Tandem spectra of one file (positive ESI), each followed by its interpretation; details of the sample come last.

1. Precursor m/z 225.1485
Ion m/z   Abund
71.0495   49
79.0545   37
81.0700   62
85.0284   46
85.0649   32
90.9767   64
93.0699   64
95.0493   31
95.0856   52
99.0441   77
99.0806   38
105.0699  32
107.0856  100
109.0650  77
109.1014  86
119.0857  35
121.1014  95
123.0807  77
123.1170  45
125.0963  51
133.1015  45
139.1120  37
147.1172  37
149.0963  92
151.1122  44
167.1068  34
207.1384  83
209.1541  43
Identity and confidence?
Ion formula C13H21O3+; adduct and structure open. Retention 3.7 min.
Assigned peaks: 207.1384 C13H19O2+ loss of H2O; 167.1068 C10H15O2+ loss of C3H6O; 151.1122 C10H15O+ loss of C3H6O2; 149.0963 C10H13O+ loss of C3H8O2; 147.1172 C11H15+ loss of C2H6O3; 139.1120 C9H15O+ loss of C4H6O2; 133.1015 C10H13+ loss of C3H8O3; 125.0963 C8H13O+ loss of C5H8O2; 123.1170 C9H15+ loss of C4H6O3; 123.0807 C8H11O+ loss of C5H10O2; 121.1014 C9H13+ loss of C4H8O3; 119.0857 C9H11+ loss of C4H10O3; 109.1014 C8H13+ loss of C5H8O3; 109.0650 C7H9O+ loss of C6H12O2; 107.0856 C8H11+ loss of C5H10O3; 105.0699 C8H9+ loss of C5H12O3; 99.0806 C6H11O+ loss of C7H10O2; 99.0441 C5H7O2+ loss of C8H14O; 95.0856 C7H11+ loss of C6H10O3; 95.0493 C6H7O+ loss of C7H14O2; 93.0699 C7H9+ loss of C6H12O3; 85.0649 C5H9O+ loss of C8H12O2; 85.0284 C4H5O2+ loss of C9H16O; 81.0700 C6H9+ loss of C7H12O3; 79.0545 C6H7+ loss of C7H14O3; 71.0495 C4H7O+ loss of C9H14O2

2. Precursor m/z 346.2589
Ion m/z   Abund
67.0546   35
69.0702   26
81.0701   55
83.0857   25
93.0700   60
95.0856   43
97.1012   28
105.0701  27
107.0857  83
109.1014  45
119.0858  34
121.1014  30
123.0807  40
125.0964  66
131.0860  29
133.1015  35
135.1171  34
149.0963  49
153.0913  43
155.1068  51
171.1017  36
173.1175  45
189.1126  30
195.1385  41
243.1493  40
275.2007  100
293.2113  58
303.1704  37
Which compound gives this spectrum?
Likely formula C18H32O5 ([M+NH4]+, ion C18H36NO5+). Likely class: Fatty Acyls. Retention 3.7 min.
Assigned peaks: 293.2113 C18H29O3+ loss of 2 H2O + NH3; 275.2007 C18H27O2+ loss of H9NO3; 189.1126 C9H17O4+ loss of C9H19NO; 173.1175 C9H17O3+ loss of C9H19NO2; 171.1017 C9H15O3+ loss of C9H21NO2; 155.1068 C9H15O2+ loss of C9H21NO3; 153.0913 C9H13O2+ loss of C9H23NO3; 149.0963 C10H13O+ loss of C8H23NO4; 135.1171 C10H15+; 133.1015 C10H13+; 131.0860 C10H11+; 125.0964 C8H13O+; 123.0807 C8H11O+; 121.1014 C9H13+; 119.0858 C9H11+; 109.1014 C8H13+; 107.0857 C8H11+; 105.0701 C8H9+; 97.1012 C7H13+; 95.0856 C7H11+; 93.0700 C7H9+; 83.0857 C6H11+; 81.0701 C6H9+; 69.0702 C5H9+; 67.0546 C5H7+

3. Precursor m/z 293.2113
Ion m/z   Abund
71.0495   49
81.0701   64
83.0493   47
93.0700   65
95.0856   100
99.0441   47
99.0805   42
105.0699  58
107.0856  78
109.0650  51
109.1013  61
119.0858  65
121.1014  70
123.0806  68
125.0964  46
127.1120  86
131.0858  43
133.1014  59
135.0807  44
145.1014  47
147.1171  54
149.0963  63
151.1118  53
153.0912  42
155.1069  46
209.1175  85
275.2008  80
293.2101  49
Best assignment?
Ion formula C18H29O3+; adduct and structure open. Retention 3.7 min.
Assigned peaks: 293.2101 C18H29O3+ precursor; 275.2008 C18H27O2+ loss of H2O; 209.1175 C12H17O3+ loss of C6H12; 155.1069 C9H15O2+ loss of C9H14O; 153.0912 C9H13O2+ loss of C9H16O; 151.1118 C10H15O+ loss of C8H14O2; 149.0963 C10H13O+ loss of C8H16O2; 147.1171 C11H15+ loss of C7H14O3; 145.1014 C11H13+ loss of C7H16O3; 135.0807 C9H11O+ loss of C9H18O2; 133.1014 C10H13+ loss of C8H16O3; 131.0858 C10H11+ loss of C8H18O3; 127.1120 C8H15O+ loss of C10H14O2; 125.0964 C8H13O+ loss of C10H16O2; 123.0806 C8H11O+ loss of C10H18O2; 121.1014 C9H13+ loss of C9H16O3; 119.0858 C9H11+ loss of C9H18O3; 109.1013 C8H13+ loss of C10H16O3; 109.0650 C7H9O+ loss of C11H20O2; 107.0856 C8H11+ loss of C10H18O3; 105.0699 C8H9+ loss of C10H20O3; 99.0805 C6H11O+ loss of C12H18O2; 99.0441 C5H7O2+ loss of C13H22O; 95.0856 C7H11+ loss of C11H18O3; 93.0700 C7H9+; 83.0493 C5H7O+; 81.0701 C6H9+; 71.0495 C4H7O+

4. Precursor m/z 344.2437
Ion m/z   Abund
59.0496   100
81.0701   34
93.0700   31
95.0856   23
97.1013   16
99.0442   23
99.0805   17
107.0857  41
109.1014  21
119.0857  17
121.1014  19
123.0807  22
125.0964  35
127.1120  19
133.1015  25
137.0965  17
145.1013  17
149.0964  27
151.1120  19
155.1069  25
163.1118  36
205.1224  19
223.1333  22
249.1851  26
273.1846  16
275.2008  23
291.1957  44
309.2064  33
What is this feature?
Likely formula C18H30O5 ([M+NH4]+, ion C18H34NO5+). Retention 3.8 min.
Assigned peaks: 309.2064 C18H29O4+ loss of H2O + NH3; 291.1957 C18H27O3+ loss of 2 H2O + NH3; 273.1846 C18H25O2+ loss of H9NO3; 249.1851 C16H25O2+ loss of C2H9NO3; 163.1118 C11H15O+ loss of C7H19NO4; 155.1069 C9H15O2+ loss of C9H19NO3; 151.1120 C10H15O+ loss of C8H19NO4; 149.0964 C10H13O+ loss of C8H21NO4; 145.1013 C11H13+ loss of C7H21NO5; 137.0965 C9H13O+; 133.1015 C10H13+; 127.1120 C8H15O+; 125.0964 C8H13O+; 123.0807 C8H11O+; 121.1014 C9H13+; 119.0857 C9H11+; 109.1014 C8H13+; 107.0857 C8H11+; 99.0805 C6H11O+; 99.0442 C5H7O2+; 97.1013 C7H13+; 95.0856 C7H11+; 93.0700 C7H9+; 81.0701 C6H9+; 59.0496 C3H7O+

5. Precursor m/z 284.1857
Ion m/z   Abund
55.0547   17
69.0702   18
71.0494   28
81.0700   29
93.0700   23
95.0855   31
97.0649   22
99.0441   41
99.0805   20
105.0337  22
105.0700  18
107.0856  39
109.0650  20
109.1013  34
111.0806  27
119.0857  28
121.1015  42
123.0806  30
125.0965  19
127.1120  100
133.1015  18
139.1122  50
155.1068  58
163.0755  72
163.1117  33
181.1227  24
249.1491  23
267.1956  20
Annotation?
Ion formula C15H26NO4+; adduct and structure open. Likely class: Benzene and substituted derivatives. Retention 3.8 min.
Assigned peaks: 249.1491 C15H21O3+ loss of H2O + NH3; 181.1227 C11H17O2+ loss of C4H9NO2; 163.1117 C11H15O+ loss of C4H11NO3; 155.1068 C9H15O2+ loss of C6H11NO2; 139.1122 C9H15O+ loss of C6H11NO3; 133.1015 C10H13+ loss of C5H13NO4; 127.1120 C8H15O+ loss of C7H11NO3; 125.0965 C8H13O+ loss of C7H13NO3; 123.0806 C8H11O+ loss of C7H15NO3; 121.1015 C9H13+ loss of C6H13NO4; 119.0857 C9H11+ loss of C6H15NO4; 111.0806 C7H11O+ loss of C8H15NO3; 109.1013 C8H13+ loss of C7H13NO4; 109.0650 C7H9O+ loss of C8H17NO3; 107.0856 C8H11+ loss of C7H15NO4; 105.0700 C8H9+ loss of C7H17NO4; 105.0337 C7H5O+ loss of C8H21NO3; 99.0805 C6H11O+ loss of C9H15NO3; 99.0441 C5H7O2+ loss of C10H19NO2; 97.0649 C6H9O+ loss of C9H17NO3; 95.0855 C7H11+ loss of C8H15NO4; 93.0700 C7H9+ loss of C8H17NO4; 81.0700 C6H9+; 71.0494 C4H7O+; 69.0702 C5H9+; 55.0547 C4H7+

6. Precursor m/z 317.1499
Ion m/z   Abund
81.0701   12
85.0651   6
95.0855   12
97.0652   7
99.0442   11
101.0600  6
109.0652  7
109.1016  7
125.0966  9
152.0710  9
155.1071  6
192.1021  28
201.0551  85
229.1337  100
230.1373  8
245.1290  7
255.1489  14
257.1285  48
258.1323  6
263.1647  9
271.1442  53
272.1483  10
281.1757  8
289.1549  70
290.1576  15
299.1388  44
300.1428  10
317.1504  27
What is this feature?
Likely formula C17H20N2O4 ([M+H]+, ion C17H21N2O4+). Retention 3.8 min.
Assigned peaks: 317.1504 C17H21N2O4+ precursor; 299.1388 C17H19N2O3+ loss of H2O; 289.1549 C16H21N2O3+ loss of CO; 271.1442 C16H19N2O2+ loss of CH2O2; 257.1285 C15H17N2O2+ loss of C2H4O2; 255.1489 C16H19N2O+ loss of CH2O3; 245.1290 C14H17N2O2+ loss of C3H4O2; 229.1337 C14H17N2O+ loss of C3H4O3; 201.0551 C12H9O3+ loss of C5H12N2O; 192.1021 C11H14NO2+ loss of C6H7NO2; 155.1071 C9H15O2+ loss of C8H6N2O2; 152.0710 C8H10NO2+ loss of C9H11NO2; 125.0966 C8H13O+ loss of C9H8N2O3; 109.1016 C8H13+; 109.0652 C7H9O+; 101.0600 C5H9O2+; 99.0442 C5H7O2+; 97.0652 C6H9O+; 95.0855 C7H11+; 85.0651 C5H9O+; 81.0701 C6H9+

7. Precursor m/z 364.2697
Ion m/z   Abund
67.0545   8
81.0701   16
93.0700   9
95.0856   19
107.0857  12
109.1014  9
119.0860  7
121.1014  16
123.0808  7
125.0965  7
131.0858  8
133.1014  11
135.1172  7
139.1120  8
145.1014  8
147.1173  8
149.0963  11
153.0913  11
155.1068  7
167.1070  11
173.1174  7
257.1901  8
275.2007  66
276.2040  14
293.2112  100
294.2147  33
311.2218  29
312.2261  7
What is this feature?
Likely formula C18H34O6 ([M+NH4]+, ion C18H38NO6+). Likely class: Fatty Acyls. Retention 3.8 min.
Candidates for C18H34O6 [M+NH4]+, with the chance of each: Phloionic acid, O=C(O)CCCCCCCC(O)C(O)CCCCCCCC(=O)O: 0.46; something else: 0.54
Assigned peaks: 311.2218 C18H31O4+ loss of 2 H2O + NH3; 293.2112 C18H29O3+ loss of H9NO3; 275.2007 C18H27O2+ loss of H11NO4; 173.1174 C9H17O3+ loss of C9H21NO3; 167.1070 C10H15O2+ loss of C8H23NO4; 155.1068 C9H15O2+; 153.0913 C9H13O2+; 149.0963 C10H13O+; 147.1173 C11H15+; 145.1014 C11H13+; 139.1120 C9H15O+; 135.1172 C10H15+; 133.1014 C10H13+; 131.0858 C10H11+; 125.0965 C8H13O+; 123.0808 C8H11O+; 121.1014 C9H13+; 119.0860 C9H11+; 109.1014 C8H13+; 107.0857 C8H11+; 95.0856 C7H11+; 93.0700 C7H9+; 81.0701 C6H9+; 67.0545 C5H7+

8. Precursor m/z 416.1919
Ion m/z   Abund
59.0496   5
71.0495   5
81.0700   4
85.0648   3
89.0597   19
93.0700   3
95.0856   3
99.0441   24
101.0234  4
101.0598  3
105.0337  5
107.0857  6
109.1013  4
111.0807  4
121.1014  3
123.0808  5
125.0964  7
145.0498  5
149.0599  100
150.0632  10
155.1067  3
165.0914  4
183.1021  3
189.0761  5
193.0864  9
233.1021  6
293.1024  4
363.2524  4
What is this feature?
Likely formula C19H26O9 ([M+NH4]+, ion C19H30NO9+). Likely class: Benzene and substituted derivatives. Retention 3.8 min.
Candidates for C19H26O9 [M+NH4]+, with the chance of each: O=C(CCC(=O)OCCOCCOC(=O)c1ccccc1)OCCOCCO (in silico): 0.21; something else: 0.79
Assigned peaks: 233.1021 C10H17O6+ loss of C9H13NO3; 193.0864 C11H13O3+; 189.0761 C8H13O5+; 149.0599 C9H9O2+; 145.0498 C6H9O4+; 125.0964 C8H13O+; 123.0808 C8H11O+; 111.0807 C7H11O+; 109.1013 C8H13+; 107.0857 C8H11+; 105.0337 C7H5O+; 99.0441 C5H7O2+; 89.0597 C4H9O2+; 71.0495 C4H7O+; 59.0496 C3H7O+

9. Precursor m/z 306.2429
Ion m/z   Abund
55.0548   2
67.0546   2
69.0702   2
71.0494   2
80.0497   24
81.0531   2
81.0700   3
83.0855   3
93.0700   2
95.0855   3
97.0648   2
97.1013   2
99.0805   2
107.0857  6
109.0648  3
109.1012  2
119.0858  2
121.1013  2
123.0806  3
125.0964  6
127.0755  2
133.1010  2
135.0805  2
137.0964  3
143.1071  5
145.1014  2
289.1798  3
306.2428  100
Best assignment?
Ion formula C19H32NO2+; adduct and structure open. Retention 3.8 min.
Assigned peaks: 306.2428 C19H32NO2+ precursor; 145.1014 C11H13+ loss of C8H19NO2; 143.1071 C8H15O2+ loss of C11H17N; 137.0964 C9H13O+ loss of C10H19NO; 135.0805 C9H11O+ loss of C10H21NO; 133.1010 C10H13+ loss of C9H19NO2; 127.0755 C7H11O2+ loss of C12H21N; 125.0964 C8H13O+ loss of C11H19NO; 123.0806 C8H11O+ loss of C11H21NO; 121.1013 C9H13+ loss of C10H19NO2; 119.0858 C9H11+ loss of C10H21NO2; 109.1012 C8H13+ loss of C11H19NO2; 109.0648 C7H9O+ loss of C12H23NO; 107.0857 C8H11+ loss of C11H21NO2; 99.0805 C6H11O+; 97.1013 C7H13+; 97.0648 C6H9O+; 95.0855 C7H11+; 93.0700 C7H9+; 83.0855 C6H11+; 81.0700 C6H9+; 80.0497 C5H6N+; 71.0494 C4H7O+; 69.0702 C5H9+; 67.0546 C5H7+; 55.0548 C4H7+

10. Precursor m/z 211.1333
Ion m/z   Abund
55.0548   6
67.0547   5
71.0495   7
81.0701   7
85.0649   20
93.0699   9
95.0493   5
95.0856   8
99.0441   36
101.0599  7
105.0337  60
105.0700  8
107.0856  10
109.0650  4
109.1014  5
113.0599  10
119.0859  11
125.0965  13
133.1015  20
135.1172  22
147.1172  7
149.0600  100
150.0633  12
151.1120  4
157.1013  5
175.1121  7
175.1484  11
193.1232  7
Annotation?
Ion formula C12H19O3+; adduct and structure open. Retention 3.8 min.
Assigned peaks: 193.1232 C12H17O2+ loss of H2O; 175.1121 C12H15O+ loss of 2 H2O; 157.1013 C12H13+ loss of 3 H2O; 151.1120 C10H15O+ loss of C2H4O2; 149.0600 C9H9O2+ loss of C3H10O; 147.1172 C11H15+ loss of CH2O2 + H2O; 135.1172 C10H15+ loss of C2H4O3; 133.1015 C10H13+ loss of C2H6O3; 125.0965 C8H13O+ loss of C4H6O2; 119.0859 C9H11+ loss of C3H8O3; 113.0599 C6H9O2+ loss of C6H10O; 109.1014 C8H13+ loss of C4H6O3; 109.0650 C7H9O+ loss of C5H10O2; 107.0856 C8H11+ loss of C4H8O3; 105.0700 C8H9+ loss of C4H10O3; 105.0337 C7H5O+ loss of C5H14O2; 101.0599 C5H9O2+ loss of C7H10O; 99.0441 C5H7O2+ loss of C7H12O; 95.0856 C7H11+ loss of C5H8O3; 95.0493 C6H7O+ loss of C6H12O2; 93.0699 C7H9+ loss of C5H10O3; 85.0649 C5H9O+ loss of C7H10O2; 81.0701 C6H9+ loss of C6H10O3; 71.0495 C4H7O+ loss of C8H12O2; 67.0547 C5H7+ loss of C7H12O3; 55.0548 C4H7+ loss of C8H12O3

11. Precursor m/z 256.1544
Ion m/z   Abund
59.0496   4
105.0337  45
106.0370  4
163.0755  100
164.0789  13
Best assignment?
Likely formula C13H18O4 ([M+NH4]+, ion C13H22NO4+). Likely class: Benzene and substituted derivatives. Retention 3.8 min.
Candidates for C13H18O4 [M+NH4]+, with the chance of each: 1-(2-hydroxypropoxy)propan-2-yl benzoate, CC(O)COCC(C)OC(=O)c1ccccc1: 0.13; 1-(1-hydroxypropan-2-yloxy)propan-2-yl benzoate, CC(CO)OCC(C)OC(=O)c1ccccc1: 0.10; 2-(2-hydroxypropoxy)propyl benzoate, CC(O)COC(C)COC(=O)c1ccccc1: 0.04; 2-(1-hydroxypropan-2-yloxy)propyl benzoate, CC(CO)OC(C)COC(=O)c1ccccc1: 0.03; something else: 0.70
Assigned peaks: 163.0755 C10H11O2+ loss of C3H11NO2; 105.0337 C7H5O+ loss of C6H17NO3

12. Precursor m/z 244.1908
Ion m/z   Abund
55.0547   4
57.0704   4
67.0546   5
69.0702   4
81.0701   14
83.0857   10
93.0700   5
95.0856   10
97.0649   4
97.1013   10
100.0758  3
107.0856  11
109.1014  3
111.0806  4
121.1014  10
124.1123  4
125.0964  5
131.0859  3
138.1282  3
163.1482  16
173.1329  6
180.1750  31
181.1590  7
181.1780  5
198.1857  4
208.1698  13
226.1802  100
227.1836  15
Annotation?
Likely formula C13H25NO3 ([M+H]+, ion C13H26NO3+). Likely class: Fatty Acyls. Retention 3.8 min.
Candidates for C13H25NO3 [M+H]+, with the chance of each: 13-amino-13-oxotridecanoic acid, NC(=O)CCCCCCCCCCCC(=O)O (in silico): 0.21; something else: 0.79
Assigned peaks: 226.1802 C13H24NO2+ loss of H2O; 208.1698 C13H22NO+ loss of 2 H2O; 198.1857 C12H24NO+ loss of CH2O2; 181.1590 C12H21O+ loss of CH5NO2; 180.1750 C12H22N+ loss of CH2O2 + H2O; 173.1329 C13H17+ loss of H9NO3; 163.1482 C12H19+ loss of CH7NO3; 125.0964 C8H13O+ loss of C5H13NO2; 121.1014 C9H13+ loss of C4H13NO3; 107.0856 C8H11+ loss of C5H15NO3; 97.1013 C7H13+ loss of C6H13NO3; 95.0856 C7H11+ loss of C6H15NO3; 93.0700 C7H9+ loss of C6H17NO3; 83.0857 C6H11+ loss of C7H15NO3; 81.0701 C6H9+ loss of C7H17NO3; 69.0702 C5H9+ loss of C8H17NO3; 67.0546 C5H7+ loss of C8H19NO3

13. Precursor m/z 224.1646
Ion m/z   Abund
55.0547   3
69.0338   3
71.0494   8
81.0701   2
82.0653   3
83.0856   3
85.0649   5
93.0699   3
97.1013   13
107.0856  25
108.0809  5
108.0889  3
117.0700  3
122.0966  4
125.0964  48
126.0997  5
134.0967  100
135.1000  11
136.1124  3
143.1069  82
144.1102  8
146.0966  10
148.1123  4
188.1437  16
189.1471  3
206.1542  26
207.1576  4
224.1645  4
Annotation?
Ion formula C13H22NO2+; adduct and structure open. Retention 3.8 min.
Assigned peaks: 224.1645 C13H22NO2+ precursor; 206.1542 C13H20NO+ loss of H2O; 188.1437 C13H18N+ loss of 2 H2O; 146.0966 C10H12N+ loss of C3H10O2; 143.1069 C8H15O2+ loss of C5H7N; 134.0967 C9H12N+ loss of C4H10O2; 125.0964 C8H13O+ loss of C5H9NO; 108.0809 C7H10N+ loss of C6H12O2; 107.0856 C8H11+ loss of C5H11NO2; 97.1013 C7H13+ loss of C6H9NO2; 85.0649 C5H9O+ loss of C8H13NO; 71.0494 C4H7O+ loss of C9H15NO

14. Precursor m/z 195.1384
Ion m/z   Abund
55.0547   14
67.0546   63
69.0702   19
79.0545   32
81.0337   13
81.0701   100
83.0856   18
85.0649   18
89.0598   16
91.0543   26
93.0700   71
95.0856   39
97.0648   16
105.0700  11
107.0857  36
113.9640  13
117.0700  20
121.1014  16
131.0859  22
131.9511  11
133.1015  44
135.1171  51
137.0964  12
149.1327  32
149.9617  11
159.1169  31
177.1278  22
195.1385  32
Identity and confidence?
Ion formula C12H19O2+; adduct and structure open. Retention 3.8 min.
Assigned peaks: 195.1385 C12H19O2+ precursor; 177.1278 C12H17O+ loss of H2O; 159.1169 C12H15+ loss of 2 H2O; 149.1327 C11H17+ loss of CH2O2; 137.0964 C9H13O+ loss of C3H6O; 135.1171 C10H15+ loss of C2H4O2; 133.1015 C10H13+ loss of C2H6O2; 131.0859 C10H11+ loss of C2H8O2; 121.1014 C9H13+ loss of C3H6O2; 117.0700 C9H9+ loss of C3H10O2; 107.0857 C8H11+ loss of C4H8O2; 105.0700 C8H9+ loss of C4H10O2; 97.0648 C6H9O+ loss of C6H10O; 95.0856 C7H11+ loss of C5H8O2; 93.0700 C7H9+ loss of C5H10O2; 91.0543 C7H7+ loss of C5H12O2; 85.0649 C5H9O+ loss of C7H10O; 83.0856 C6H11+ loss of C6H8O2; 81.0701 C6H9+ loss of C6H10O2; 81.0337 C5H5O+ loss of C7H14O; 79.0545 C6H7+ loss of C6H12O2; 69.0702 C5H9+ loss of C7H10O2; 67.0546 C5H7+ loss of C7H12O2; 55.0547 C4H7+ loss of C8H12O2

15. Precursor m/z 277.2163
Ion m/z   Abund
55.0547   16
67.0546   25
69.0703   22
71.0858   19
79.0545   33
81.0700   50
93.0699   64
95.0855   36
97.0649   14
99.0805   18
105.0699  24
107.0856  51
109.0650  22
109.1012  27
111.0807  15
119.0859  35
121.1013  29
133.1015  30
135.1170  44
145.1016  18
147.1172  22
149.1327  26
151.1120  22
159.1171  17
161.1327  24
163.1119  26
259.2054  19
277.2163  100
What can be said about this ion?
Ion formula C18H29O2+; adduct and structure open. Retention 3.9 min.
Assigned peaks: 277.2163 C18H29O2+ precursor; 259.2054 C18H27O+ loss of H2O; 163.1119 C11H15O+ loss of C7H14O; 161.1327 C12H17+ loss of C6H12O2; 159.1171 C12H15+ loss of C6H14O2; 151.1120 C10H15O+ loss of C8H14O; 149.1327 C11H17+ loss of C7H12O2; 147.1172 C11H15+ loss of C7H14O2; 145.1016 C11H13+ loss of C7H16O2; 135.1170 C10H15+ loss of C8H14O2; 133.1015 C10H13+ loss of C8H16O2; 121.1013 C9H13+ loss of C9H16O2; 119.0859 C9H11+ loss of C9H18O2; 111.0807 C7H11O+ loss of C11H18O; 109.1012 C8H13+ loss of C10H16O2; 109.0650 C7H9O+ loss of C11H20O; 107.0856 C8H11+ loss of C10H18O2; 105.0699 C8H9+ loss of C10H20O2; 99.0805 C6H11O+ loss of C12H18O; 97.0649 C6H9O+ loss of C12H20O; 95.0855 C7H11+ loss of C11H18O2; 93.0699 C7H9+ loss of C11H20O2; 81.0700 C6H9+ loss of C12H20O2; 79.0545 C6H7+ loss of C12H22O2; 71.0858 C5H11+; 69.0703 C5H9+; 67.0546 C5H7+; 55.0547 C4H7+

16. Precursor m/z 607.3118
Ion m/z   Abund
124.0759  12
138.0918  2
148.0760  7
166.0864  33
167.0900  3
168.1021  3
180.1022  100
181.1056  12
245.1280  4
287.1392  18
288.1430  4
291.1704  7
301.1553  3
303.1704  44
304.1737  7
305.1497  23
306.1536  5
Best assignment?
Ion formula C33H43N4O7+; adduct and structure open. Likely class: Tetrapyrroles and derivatives. Retention 3.9 min.
Assigned peaks: 305.1497 C16H21N2O4+; 303.1704 C17H23N2O3+; 291.1704 C16H23N2O3+; 287.1392 C16H19N2O3+; 245.1280 C14H17N2O2+; 180.1022 C10H14NO2+; 166.0864 C9H12NO2+; 148.0760 C9H10NO+; 124.0759 C7H10NO+

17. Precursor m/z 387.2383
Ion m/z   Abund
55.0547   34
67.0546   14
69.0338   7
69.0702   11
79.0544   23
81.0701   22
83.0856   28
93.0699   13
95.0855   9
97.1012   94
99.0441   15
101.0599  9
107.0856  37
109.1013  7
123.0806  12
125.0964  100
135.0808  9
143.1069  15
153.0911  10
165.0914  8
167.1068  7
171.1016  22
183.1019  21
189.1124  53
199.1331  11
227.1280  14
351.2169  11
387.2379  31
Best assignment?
Ion formula C20H35O7+; adduct and structure open. Retention 3.9 min.
Assigned peaks: 387.2379 C20H35O7+ precursor; 351.2169 C20H31O5+ loss of 2 H2O; 227.1280 C12H19O4+ loss of C8H16O3; 199.1331 C11H19O3+ loss of C9H16O4; 189.1124 C9H17O4+ loss of C11H18O3; 183.1019 C10H15O3+; 171.1016 C9H15O3+; 167.1068 C10H15O2+; 165.0914 C10H13O2+; 153.0911 C9H13O2+; 143.1069 C8H15O2+; 135.0808 C9H11O+; 125.0964 C8H13O+; 123.0806 C8H11O+; 109.1013 C8H13+; 107.0856 C8H11+; 101.0599 C5H9O2+; 99.0441 C5H7O2+; 97.1012 C7H13+; 95.0855 C7H11+; 93.0699 C7H9+; 83.0856 C6H11+; 81.0701 C6H9+; 79.0544 C6H7+; 69.0702 C5H9+; 69.0338 C4H5O+; 67.0546 C5H7+; 55.0547 C4H7+

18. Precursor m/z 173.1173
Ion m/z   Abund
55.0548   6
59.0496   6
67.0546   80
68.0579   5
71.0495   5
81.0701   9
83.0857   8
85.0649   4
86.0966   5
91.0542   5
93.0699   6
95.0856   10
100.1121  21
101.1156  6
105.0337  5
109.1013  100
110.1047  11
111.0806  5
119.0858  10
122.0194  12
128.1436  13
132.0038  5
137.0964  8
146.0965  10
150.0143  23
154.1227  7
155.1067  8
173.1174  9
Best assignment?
Likely formula C9H16O3 ([M+H]+, ion C9H17O3+). Retention 3.9 min.
Assigned peaks: 173.1174 C9H17O3+ precursor; 155.1067 C9H15O2+ loss of H2O; 137.0964 C9H13O+ loss of 2 H2O; 119.0858 C9H11+ loss of 3 H2O; 111.0806 C7H11O+ loss of C2H6O2; 109.1013 C8H13+ loss of CH2O2 + H2O; 95.0856 C7H11+ loss of C2H6O3; 93.0699 C7H9+ loss of C2H8O3; 91.0542 C7H7+ loss of C2H10O3; 83.0857 C6H11+ loss of C3H6O3; 81.0701 C6H9+ loss of C3H8O3; 71.0495 C4H7O+ loss of C5H10O2; 67.0546 C5H7+ loss of C4H10O3; 59.0496 C3H7O+ loss of C6H10O2; 55.0548 C4H7+ loss of C5H10O3

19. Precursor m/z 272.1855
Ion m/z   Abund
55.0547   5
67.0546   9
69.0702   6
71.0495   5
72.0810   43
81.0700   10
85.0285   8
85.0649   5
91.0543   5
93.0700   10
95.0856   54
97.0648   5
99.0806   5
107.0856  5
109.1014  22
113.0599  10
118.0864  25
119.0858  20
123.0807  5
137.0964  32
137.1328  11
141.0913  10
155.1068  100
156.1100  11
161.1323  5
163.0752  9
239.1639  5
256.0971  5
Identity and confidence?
Likely formula C14H25NO4 ([M+H]+, ion C14H26NO4+). Likely class: Carboxylic acids and derivatives. Retention 3.9 min.
Assigned peaks: 161.1323 C12H17+ loss of C2H9NO4; 155.1068 C9H15O2+ loss of C5H11NO2; 141.0913 C8H13O2+ loss of C6H13NO2; 137.1328 C10H17+ loss of C4H9NO4; 137.0964 C9H13O+ loss of C5H13NO3; 123.0807 C8H11O+ loss of C6H15NO3; 119.0858 C9H11+ loss of C5H15NO4; 118.0864 C5H12NO2+ loss of C9H14O2; 113.0599 C6H9O2+ loss of C8H17NO2; 109.1014 C8H13+ loss of C6H13NO4; 107.0856 C8H11+ loss of C6H15NO4; 99.0806 C6H11O+ loss of C8H15NO3; 97.0648 C6H9O+ loss of C8H17NO3; 95.0856 C7H11+ loss of C7H15NO4; 93.0700 C7H9+ loss of C7H17NO4; 91.0543 C7H7+ loss of C7H19NO4; 85.0649 C5H9O+ loss of C9H17NO3; 85.0285 C4H5O2+ loss of C10H21NO2; 81.0700 C6H9+ loss of C8H17NO4; 72.0810 C4H10N+; 71.0495 C4H7O+; 69.0702 C5H9+; 67.0546 C5H7+; 55.0547 C4H7+

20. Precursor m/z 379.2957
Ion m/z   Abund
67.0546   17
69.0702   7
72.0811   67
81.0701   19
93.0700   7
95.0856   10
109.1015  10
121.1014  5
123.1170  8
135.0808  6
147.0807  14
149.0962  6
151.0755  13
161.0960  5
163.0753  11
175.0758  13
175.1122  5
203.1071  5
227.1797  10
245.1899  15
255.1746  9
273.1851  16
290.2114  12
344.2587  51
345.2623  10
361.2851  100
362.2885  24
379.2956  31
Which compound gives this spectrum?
Likely formula C22H38N2O3 ([M+H]+, ion C22H39N2O3+). Retention 3.9 min.
Assigned peaks: 379.2956 C22H39N2O3+ precursor; 361.2851 C22H37N2O2+ loss of H2O; 344.2587 C22H34NO2+ loss of H2O + NH3; 290.2114 C18H28NO2+ loss of C4H11NO; 245.1899 C17H25O+ loss of C5H14N2O2; 203.1071 C13H15O2+ loss of C9H24N2O; 175.1122 C12H15O+; 175.0758 C11H11O2+; 163.0753 C10H11O2+; 161.0960 C11H13O+; 151.0755 C9H11O2+; 149.0962 C10H13O+; 147.0807 C10H11O+; 135.0808 C9H11O+; 123.1170 C9H15+; 121.1014 C9H13+; 109.1015 C8H13+; 95.0856 C7H11+; 93.0700 C7H9+; 81.0701 C6H9+; 72.0811 C4H10N+; 69.0702 C5H9+; 67.0546 C5H7+

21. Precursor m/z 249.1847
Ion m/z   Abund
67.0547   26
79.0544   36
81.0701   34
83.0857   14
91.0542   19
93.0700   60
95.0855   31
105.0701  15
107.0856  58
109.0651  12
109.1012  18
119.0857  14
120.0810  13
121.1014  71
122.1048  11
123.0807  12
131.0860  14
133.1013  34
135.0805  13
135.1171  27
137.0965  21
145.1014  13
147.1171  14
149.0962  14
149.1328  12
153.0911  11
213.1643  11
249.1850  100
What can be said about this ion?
The ion is best explained as C16H25O2+. Retention 3.9 min.
Assigned peaks: 249.1850 C16H25O2+ precursor; 213.1643 C16H21+ loss of 2 H2O; 153.0911 C9H13O2+ loss of C7H12; 149.1328 C11H17+ loss of C5H8O2; 149.0962 C10H13O+ loss of C6H12O; 147.1171 C11H15+ loss of C5H10O2; 145.1014 C11H13+ loss of C5H12O2; 137.0965 C9H13O+ loss of C7H12O; 135.1171 C10H15+ loss of C6H10O2; 135.0805 C9H11O+ loss of C7H14O; 133.1013 C10H13+ loss of C6H12O2; 131.0860 C10H11+ loss of C6H14O2; 123.0807 C8H11O+ loss of C8H14O; 121.1014 C9H13+ loss of C7H12O2; 119.0857 C9H11+ loss of C7H14O2; 109.1012 C8H13+ loss of C8H12O2; 109.0651 C7H9O+ loss of C9H16O; 107.0856 C8H11+ loss of C8H14O2; 105.0701 C8H9+ loss of C8H16O2; 95.0855 C7H11+ loss of C9H14O2; 93.0700 C7H9+ loss of C9H16O2; 91.0542 C7H7+ loss of C9H18O2; 83.0857 C6H11+ loss of C10H14O2; 81.0701 C6H9+ loss of C10H16O2; 79.0544 C6H7+ loss of C10H18O2; 67.0547 C5H7+ loss of C11H18O2

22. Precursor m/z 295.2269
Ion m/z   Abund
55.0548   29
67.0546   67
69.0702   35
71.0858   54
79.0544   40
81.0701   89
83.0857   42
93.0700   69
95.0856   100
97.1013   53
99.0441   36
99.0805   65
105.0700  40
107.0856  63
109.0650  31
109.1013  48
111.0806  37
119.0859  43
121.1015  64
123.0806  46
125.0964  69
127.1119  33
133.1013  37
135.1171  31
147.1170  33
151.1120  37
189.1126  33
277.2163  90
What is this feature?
Ion formula C18H31O3+; adduct and structure open. Retention 3.9 min.
Assigned peaks: 277.2163 C18H29O2+ loss of H2O; 151.1120 C10H15O+ loss of C8H16O2; 147.1170 C11H15+ loss of C7H16O3; 135.1171 C10H15+ loss of C8H16O3; 133.1013 C10H13+ loss of C8H18O3; 127.1119 C8H15O+ loss of C10H16O2; 125.0964 C8H13O+ loss of C10H18O2; 123.0806 C8H11O+ loss of C10H20O2; 121.1015 C9H13+ loss of C9H18O3; 119.0859 C9H11+ loss of C9H20O3; 111.0806 C7H11O+ loss of C11H20O2; 109.1013 C8H13+ loss of C10H18O3; 109.0650 C7H9O+ loss of C11H22O2; 107.0856 C8H11+ loss of C10H20O3; 105.0700 C8H9+ loss of C10H22O3; 99.0805 C6H11O+ loss of C12H20O2; 99.0441 C5H7O2+ loss of C13H24O; 97.1013 C7H13+ loss of C11H18O3; 95.0856 C7H11+; 93.0700 C7H9+; 83.0857 C6H11+; 81.0701 C6H9+; 79.0544 C6H7+; 71.0858 C5H11+; 69.0702 C5H9+; 67.0546 C5H7+; 55.0548 C4H7+

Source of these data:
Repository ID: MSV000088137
